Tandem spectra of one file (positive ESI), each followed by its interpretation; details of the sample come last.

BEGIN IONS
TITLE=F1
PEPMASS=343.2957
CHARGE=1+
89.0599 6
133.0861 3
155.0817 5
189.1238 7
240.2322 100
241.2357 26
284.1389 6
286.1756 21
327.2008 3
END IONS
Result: Peaks explained: 240.2322 C15H30NO+, 189.1238 C8H17N2O3+, 155.0817 C7H11N2O2+. Composition C19H39N2O3+; not identified further. Likely class: Carboxylic acids and derivatives. tR 4.3 min.

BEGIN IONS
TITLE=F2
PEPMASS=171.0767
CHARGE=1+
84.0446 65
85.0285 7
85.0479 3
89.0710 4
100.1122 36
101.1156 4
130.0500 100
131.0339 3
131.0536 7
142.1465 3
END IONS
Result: Peaks explained: 130.0500 C5H8NO3+, 85.0285 C4H5O2+, 84.0446 C4H6NO+. Composition C7H11N2O3+; not identified further. tR 5.4 min.

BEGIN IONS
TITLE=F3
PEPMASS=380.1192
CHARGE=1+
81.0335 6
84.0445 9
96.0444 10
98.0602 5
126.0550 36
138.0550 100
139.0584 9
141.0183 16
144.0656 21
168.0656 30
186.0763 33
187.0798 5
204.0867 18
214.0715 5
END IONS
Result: Assigned ions: 186.0763 C8H12NO4+, 168.0656 C8H10NO3+, 138.0550 C7H8NO2+, 126.0550 C6H8NO2+. Level 3: related to the [M+H]+ ion of Glycan Lacto-N-biose, CC(=O)NC1C(O)OC(CO)C(O)C1OC1OC(CO)C(O)C(O)C1O, with -H4 (-4.0313 Da). 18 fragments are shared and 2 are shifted. So [M+H]+ of C14H21NO11. Likely change: four fewer hydrogens (two more double bonds or rings). The formula is firmer than the structure. tR 4.8 min.

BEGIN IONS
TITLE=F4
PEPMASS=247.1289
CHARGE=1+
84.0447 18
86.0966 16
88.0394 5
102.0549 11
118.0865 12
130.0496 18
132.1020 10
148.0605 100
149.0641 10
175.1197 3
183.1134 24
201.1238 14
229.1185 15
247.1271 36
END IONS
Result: Fragments: 183.1134 C9H15N2O2+, 148.0605 C5H10NO4+, 130.0496 C5H8NO3+, 84.0447 C4H6NO+. Ion C10H19N2O5+, likely [M+H]+ of C10H18N2O5; structure open. Likely class: Carboxylic acids and derivatives. tR 5.3 min.

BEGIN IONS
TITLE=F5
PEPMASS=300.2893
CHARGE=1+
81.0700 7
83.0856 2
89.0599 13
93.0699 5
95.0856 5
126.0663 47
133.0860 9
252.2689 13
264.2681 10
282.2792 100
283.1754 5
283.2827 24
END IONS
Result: Peaks explained: 282.2792 C18H36NO+, 252.2689 C17H34N+. Ion C18H38NO2+, likely [M+H]+ of C18H37NO2; structure open. tR 3.6 min.

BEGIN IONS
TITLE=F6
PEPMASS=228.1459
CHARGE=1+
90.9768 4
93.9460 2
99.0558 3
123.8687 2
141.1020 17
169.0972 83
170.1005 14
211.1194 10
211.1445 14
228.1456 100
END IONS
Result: Fragments: 211.1194 C9H15N4O2+, 169.0972 C8H13N2O2+, 141.1020 C7H13N2O+. Ion C9H18N5O2+, likely [M+H]+ of C9H17N5O2; structure open. Likely class: Carboxylic acids and derivatives. tR 4.7 min.
Ranked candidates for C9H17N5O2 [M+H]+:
- CC1NC(=O)C(CCCNC(=N)N)NC1=O (in silico) (0.15)
- none of these (0.85)

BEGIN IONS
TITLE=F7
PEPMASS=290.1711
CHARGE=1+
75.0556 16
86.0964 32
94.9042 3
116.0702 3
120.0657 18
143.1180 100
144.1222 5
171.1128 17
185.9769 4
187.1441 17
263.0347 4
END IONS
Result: Peaks explained: 143.1180 C7H15N2O+, 86.0964 C5H12N+. Ion C12H24N3O5+, likely [M+H]+ of C12H23N3O5; structure open. tR 5.1 min.
Ranked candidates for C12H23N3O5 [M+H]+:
- Gly-Ile-Thr, CCC(C)C(NC(=O)CN)C(=O)NC(C(=O)O)C(C)O (0.08)
- Gly-Leu-Thr, CC(C)CC(NC(=O)CN)C(=O)NC(C(=O)O)C(C)O (0.04)
- none of these (0.88)

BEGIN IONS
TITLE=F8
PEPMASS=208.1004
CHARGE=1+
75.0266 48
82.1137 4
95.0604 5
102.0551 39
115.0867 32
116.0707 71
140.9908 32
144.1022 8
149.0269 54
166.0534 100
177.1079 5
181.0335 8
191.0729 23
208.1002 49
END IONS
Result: Composition C8H18NO3S+; not identified further. tR 4.1 min.

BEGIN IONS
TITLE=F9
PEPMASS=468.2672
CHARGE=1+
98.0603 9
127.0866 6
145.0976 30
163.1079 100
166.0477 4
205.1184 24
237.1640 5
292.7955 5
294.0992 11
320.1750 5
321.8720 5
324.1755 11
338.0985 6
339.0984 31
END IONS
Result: Fragments: 324.1755 C12H26N3O7+, 205.1184 C8H17N2O4+, 163.1079 C6H15N2O3+, 145.0976 C6H13N2O2+, 127.0866 C6H11N2O+, 98.0603 C5H8NO+. Ion C18H38N5O9+, likely [M+H]+ of C18H37N5O9; structure open. Likely class: Organooxygen compounds. tR 4.4 min.
Ranked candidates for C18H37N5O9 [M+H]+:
- Tobramycin, NCC1OC(OC2C(N)CC(N)C(OC3OC(CO)C(O)C(N)C3O)C2O)C(N)CC1O (0.30)
- CC1OC(OC2C(O)C(N)CC(N)C2OC2OC(CN)C(O)C(O)C2N)C(O)C(O)C1N (0.08)
- CC1OC(OC2C(N)CC(N)C(OC3OC(CN)C(O)C(O)C3N)C2O)C(O)C(N)C1O (0.06)
- NCC1OC(OC2(O)CC(N)CC(N)C2OC2OC(CO)C(O)C(N)C2O)C(N)CC1O (0.05)
- NCC1OC(OC2C(N)CC(N)C(OC(O)C(O)=C(N)C(O)CCO)C2O)C(N)CC1O (0.04)
- none of these (0.47)

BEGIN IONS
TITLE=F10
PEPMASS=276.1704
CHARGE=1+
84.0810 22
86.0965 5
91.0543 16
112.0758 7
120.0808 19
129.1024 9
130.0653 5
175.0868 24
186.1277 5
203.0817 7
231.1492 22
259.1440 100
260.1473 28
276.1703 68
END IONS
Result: Peaks explained: 259.1440 C15H19N2O2+, 231.1492 C14H19N2O+, 175.0868 C10H11N2O+, 84.0810 C5H10N+. Composition C15H22N3O2+; not identified further. Likely class: Carboxylic acids and derivatives. tR 4.4 min.
Ranked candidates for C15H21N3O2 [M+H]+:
- 3-(4-aminobutyl)-6-benzylpiperazine-2,5-dione, NCCCCC1NC(=O)C(Cc2ccccc2)NC1=O (0.41)
- none of these (0.59)

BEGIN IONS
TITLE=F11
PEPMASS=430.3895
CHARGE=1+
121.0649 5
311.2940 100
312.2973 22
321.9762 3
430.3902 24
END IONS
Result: Fragment formulas: 311.2940 C20H39O2+, 121.0649 C8H9O+. Composition C25H52NO4+; not identified further. tR 3.6 min.

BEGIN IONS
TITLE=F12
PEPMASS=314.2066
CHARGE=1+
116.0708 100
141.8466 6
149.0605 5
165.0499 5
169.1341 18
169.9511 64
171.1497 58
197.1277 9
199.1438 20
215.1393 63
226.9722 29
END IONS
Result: Ion C15H28N3O4+, likely [M+H]+ of C15H27N3O4; structure open. tR 5.0 min.
Ranked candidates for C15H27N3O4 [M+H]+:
- Val-Val-Pro, CC(C)C(N)C(=O)NC(C(=O)N1CCCC1C(=O)O)C(C)C (0.30)
- Val-Pro-Val, CC(C)C(N)C(=O)N1CCCC1C(=O)NC(C(=O)O)C(C)C (0.04)
- none of these (0.66)

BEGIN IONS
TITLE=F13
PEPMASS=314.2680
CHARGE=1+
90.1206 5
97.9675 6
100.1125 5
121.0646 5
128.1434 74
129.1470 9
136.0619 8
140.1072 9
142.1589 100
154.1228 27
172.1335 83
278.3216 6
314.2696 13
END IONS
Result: Peaks explained: 172.1335 C9H18NO2+, 142.1589 C9H20N+, 128.1434 C8H18N+. Composition C18H36NO3+; not identified further. tR 3.6 min.

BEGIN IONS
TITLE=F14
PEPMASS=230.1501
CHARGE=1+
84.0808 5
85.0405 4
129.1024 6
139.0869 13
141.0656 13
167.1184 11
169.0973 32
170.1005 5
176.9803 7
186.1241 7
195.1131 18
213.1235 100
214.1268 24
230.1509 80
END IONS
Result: Fragment formulas: 213.1235 C10H17N2O3+, 195.1131 C10H15N2O2+, 169.0973 C8H13N2O2+, 141.0656 C6H9N2O2+. Ion C10H20N3O3+, likely [M+H]+ of C10H19N3O3; structure open. tR 5.3 min.
Ranked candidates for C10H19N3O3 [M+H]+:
- CC(O)C1NC(=O)C(CCCCN)NC1=O (in silico) (0.15)
- none of these (0.85)

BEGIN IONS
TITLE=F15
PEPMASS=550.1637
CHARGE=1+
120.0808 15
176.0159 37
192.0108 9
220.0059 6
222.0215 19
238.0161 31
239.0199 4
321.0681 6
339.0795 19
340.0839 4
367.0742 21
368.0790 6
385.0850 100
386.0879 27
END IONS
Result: Unassigned. tR 4.3 min.

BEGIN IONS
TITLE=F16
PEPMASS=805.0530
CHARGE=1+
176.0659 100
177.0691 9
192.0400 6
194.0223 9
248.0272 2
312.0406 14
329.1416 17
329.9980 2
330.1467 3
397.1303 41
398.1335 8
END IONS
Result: No confident match or formula. tR 4.6 min.

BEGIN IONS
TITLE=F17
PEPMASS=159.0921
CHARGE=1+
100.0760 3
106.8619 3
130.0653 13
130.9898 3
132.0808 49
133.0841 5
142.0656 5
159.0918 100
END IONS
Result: Ion C10H11N2+, likely [M+H]+ of C10H10N2; structure open. tR 4.2 min.
Ranked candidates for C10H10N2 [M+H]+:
- 1,2,3,4-tetrahydropyrrolo[2,3-b]indole, c1ccc2c3c([nH]c2c1)NCC3 (0.15)
- none of these (0.85)

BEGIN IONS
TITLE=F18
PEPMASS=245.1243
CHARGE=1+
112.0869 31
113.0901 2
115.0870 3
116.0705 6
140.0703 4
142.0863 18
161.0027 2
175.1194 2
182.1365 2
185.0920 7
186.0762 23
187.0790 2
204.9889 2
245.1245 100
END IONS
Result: Fragments: 186.0762 C8H12NO4+, 185.0920 C8H13N2O3+, 142.0863 C7H12NO2+, 140.0703 C7H10NO2+, 116.0705 C5H10NO2+, 112.0869 C5H10N3+. Ion C9H17N4O4+, likely [M+H]+ of C9H16N4O4; structure open. Likely class: Carboxylic acids and derivatives. tR 4.9 min.
Ranked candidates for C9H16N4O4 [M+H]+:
- CC(=O)C(=O)NC(CCCNC(=N)N)C(=O)O (in silico) (0.05)
- CC(=O)C(=O)OC(=O)C(N)CCCN=C(N)N (0.05)
- N=C(N)NCCC(O)C(C(=O)O)N1CCC1=O (0.04)
- none of these (0.86)

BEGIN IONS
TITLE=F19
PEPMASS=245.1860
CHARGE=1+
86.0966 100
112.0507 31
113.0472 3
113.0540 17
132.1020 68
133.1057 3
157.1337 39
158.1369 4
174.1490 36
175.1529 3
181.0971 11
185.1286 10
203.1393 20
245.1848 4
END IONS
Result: Main product ions: 157.1337 C8H17N2O+, 132.1020 C6H14NO2+, 86.0966 C5H12N+. Ion C12H25N2O3+, likely [M+H]+ of C12H24N2O3; structure open. Likely class: Carboxylic acids and derivatives. tR 3.6 min.

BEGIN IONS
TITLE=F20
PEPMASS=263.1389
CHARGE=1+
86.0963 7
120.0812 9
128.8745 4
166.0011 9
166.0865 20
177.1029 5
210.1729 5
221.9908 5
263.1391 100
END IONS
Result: Composition C14H19N2O3+; not identified further. Another ion of the same compound would help confirm this. tR 5.0 min.

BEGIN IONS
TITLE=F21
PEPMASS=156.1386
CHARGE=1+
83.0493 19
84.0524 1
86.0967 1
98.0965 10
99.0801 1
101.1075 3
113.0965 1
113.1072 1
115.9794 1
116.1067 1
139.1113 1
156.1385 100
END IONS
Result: Composition C9H18NO+; not identified further. tR 3.8 min.

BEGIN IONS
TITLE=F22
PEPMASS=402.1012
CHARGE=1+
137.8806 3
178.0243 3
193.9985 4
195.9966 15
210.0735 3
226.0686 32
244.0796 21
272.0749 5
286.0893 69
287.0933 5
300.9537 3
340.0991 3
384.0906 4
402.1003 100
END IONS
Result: Fragments: 384.0906 C14H19NNaO10+, 340.0991 C13H19NNaO8+, 286.0893 C10H17NNaO7+, 272.0749 C9H15NNaO7+, 244.0796 C8H15NNaO6+, 226.0686 C8H13NNaO5+. Ion C14H21NNaO11+, likely [M+Na]+ of C14H21NO11; structure open. Likely class: Organooxygen compounds. tR 4.8 min.
Ranked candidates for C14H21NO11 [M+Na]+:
- CC(=O)NC1C(O)OC(CO)C(O)C1OC1OC(C(=O)O)=CC(O)C1O (0.49)
- CC(=O)NC(C=O)C(OC1OC(C(=O)O)=CC(O)C1O)C(O)C(O)CO (0.17)
- CC(=O)NC1C(O)OC(CO)C(OC2OC(C(=O)O)=CC(O)C2O)C1O (0.10)
- CC(=O)NC(C=O)C(O)C(OC1OC(C(=O)O)=CC(O)C1O)C(O)CO (0.06)
- CC(=O)NC1C(O)OC(CO)C(OC2OC(OC=O)=CC(O)C2O)C1O (0.03)
- none of these (0.15)

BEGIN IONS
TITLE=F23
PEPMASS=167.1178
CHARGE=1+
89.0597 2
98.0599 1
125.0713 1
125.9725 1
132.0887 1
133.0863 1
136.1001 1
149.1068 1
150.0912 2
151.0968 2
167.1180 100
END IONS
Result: Assigned ions: 150.0912 C9H12NO+, 149.1068 C9H13N2+, 125.0713 C6H9N2O+, 98.0599 C5H8NO+. Ion C9H15N2O+, likely [M+H]+ of C9H14N2O; structure open. tR 4.0 min.
Ranked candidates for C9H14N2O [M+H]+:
- COc1c(C)ccc(C)c1NN (in silico) (0.11)
- 5,5-dimethyl-1,2,6,7-tetrahydropyrazolo[1,5-a]pyridin-4-one, CC1(C)CCN2NCC=C2C1=O (0.03)
- none of these (0.86)

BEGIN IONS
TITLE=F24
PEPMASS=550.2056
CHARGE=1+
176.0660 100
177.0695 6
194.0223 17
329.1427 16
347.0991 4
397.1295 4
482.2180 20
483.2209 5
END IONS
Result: No confident match or formula. tR 4.6 min.

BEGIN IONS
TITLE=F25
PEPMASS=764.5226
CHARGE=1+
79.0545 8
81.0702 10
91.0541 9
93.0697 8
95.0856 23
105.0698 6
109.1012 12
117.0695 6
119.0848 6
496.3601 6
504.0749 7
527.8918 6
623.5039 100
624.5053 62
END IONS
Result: Fragments: 109.1012 C8H13+, 95.0856 C7H11+, 81.0702 C6H9+. Fragments are those of a phosphatidylethanolamine. Mass fits PE 38:6, C43H74NO8P, as [M+H]+. tR 3.7 min.

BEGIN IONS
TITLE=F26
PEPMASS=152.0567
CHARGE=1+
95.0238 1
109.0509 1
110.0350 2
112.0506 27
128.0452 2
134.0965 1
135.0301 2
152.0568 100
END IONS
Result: Fragments: 135.0301 C5H3N4O+, 112.0506 C4H6N3O+, 110.0350 C4H4N3O+. Composition C5H6N5O+; not identified further. tR 3.2 min.

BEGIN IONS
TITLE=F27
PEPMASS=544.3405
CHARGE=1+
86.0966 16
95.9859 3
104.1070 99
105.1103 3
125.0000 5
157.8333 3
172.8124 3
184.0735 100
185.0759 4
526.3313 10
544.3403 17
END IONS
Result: Peaks explained: 184.0735 C5H15NO4P+, 104.1070 C5H14NO+, 86.0966 C5H12N+. Lipid: LPC 20:4 (C28H50NO7P, [M+H]+). tR 5.1 min.

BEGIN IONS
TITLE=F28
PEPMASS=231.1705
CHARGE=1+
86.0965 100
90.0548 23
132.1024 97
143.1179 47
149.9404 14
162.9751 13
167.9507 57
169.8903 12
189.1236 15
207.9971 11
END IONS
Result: Main product ions: 132.1024 C6H14NO2+, 86.0965 C5H12N+. Ion C11H23N2O3+, likely [M+H]+ of C11H22N2O3; structure open. Likely class: Carboxylic acids and derivatives. tR 3.6 min.
Ranked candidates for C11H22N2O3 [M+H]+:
- 2-(5-aminopentanoylamino)-4-methylpentanoic acid, CC(C)CC(NC(=O)CCCCN)C(=O)O (0.39)
- Valylleucine, CC(C)CC(NC(=O)C(N)C(C)C)C(=O)O (0.05)
- none of these (0.56)

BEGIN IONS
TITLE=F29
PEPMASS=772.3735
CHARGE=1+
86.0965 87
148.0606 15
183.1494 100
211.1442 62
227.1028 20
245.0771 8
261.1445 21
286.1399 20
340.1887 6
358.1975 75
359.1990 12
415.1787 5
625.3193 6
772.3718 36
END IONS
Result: Fragment formulas: 183.1494 C10H19N2O+, 86.0965 C5H12N+. Ion C33H54N7O14+, likely [M+H]+ of C33H53N7O14; structure open. Likely class: Polypeptides. tR 5.4 min.

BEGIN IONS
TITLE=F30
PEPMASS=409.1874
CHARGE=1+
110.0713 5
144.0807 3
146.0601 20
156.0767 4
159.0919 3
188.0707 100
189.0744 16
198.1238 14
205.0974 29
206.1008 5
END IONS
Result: Fragment formulas: 205.0974 C11H13N2O2+, 188.0707 C11H10NO2+. Composition C22H25N4O4+; not identified further. Likely class: Indoles and derivatives. tR 4.3 min.
Ranked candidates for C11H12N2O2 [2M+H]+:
- Tryptophan, NC(Cc1c[nH]c2ccccc12)C(=O)O (0.30)
- none of these (0.70)

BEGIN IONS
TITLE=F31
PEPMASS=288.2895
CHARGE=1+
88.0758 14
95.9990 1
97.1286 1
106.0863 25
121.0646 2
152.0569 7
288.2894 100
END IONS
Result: Main product ions: 106.0863 C4H12NO2+, 88.0758 C4H10NO+. Composition C17H38NO2+; not identified further. tR 3.6 min.
Ranked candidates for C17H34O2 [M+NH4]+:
- Methyl hexadecanoate, CCCCCCCCCCCCCCCC(=O)OC (0.30)
- FA 17:0, CCCCCCCCCCCCCCCCC(=O)O (0.12)
- none of these (0.58)

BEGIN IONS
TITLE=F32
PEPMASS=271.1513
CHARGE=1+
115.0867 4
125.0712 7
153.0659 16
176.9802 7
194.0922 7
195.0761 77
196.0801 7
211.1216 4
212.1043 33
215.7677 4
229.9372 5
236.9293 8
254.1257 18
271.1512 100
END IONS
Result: Assigned ions: 254.1257 C10H16N5O3+, 194.0922 C9H12N3O2+, 153.0659 C7H9N2O2+, 125.0712 C6H9N2O+, 115.0867 C5H11N2O+. Ion C10H19N6O3+, likely [M+H]+ of C10H18N6O3; structure open. Likely class: Carboxylic acids and derivatives. tR 5.2 min.
Ranked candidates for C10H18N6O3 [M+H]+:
- N=C(N)NCCCC1NC(=O)C(CC(N)=O)NC1=O (in silico) (0.13)
- none of these (0.87)

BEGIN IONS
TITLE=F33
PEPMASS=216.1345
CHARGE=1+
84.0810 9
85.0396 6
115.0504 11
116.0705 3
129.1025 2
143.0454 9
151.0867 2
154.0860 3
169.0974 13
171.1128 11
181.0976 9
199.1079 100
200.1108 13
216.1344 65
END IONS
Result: Fragment formulas: 199.1079 C9H15N2O3+, 171.1128 C8H15N2O2+, 169.0974 C8H13N2O2+, 115.0504 C4H7N2O2+. Composition C9H18N3O3+; not identified further. Likely class: Carboxylic acids and derivatives. tR 5.3 min.

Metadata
Sample origin: Homo sapiens
Mass spectrometer: Q Exactive
Sample metadata: treatment: tobramycin; method: HILIC positive DDA Q Exactive; material: sputum; extract: methanol, then water/methanol 4:1; clinical group: cystic fibrosis
Title: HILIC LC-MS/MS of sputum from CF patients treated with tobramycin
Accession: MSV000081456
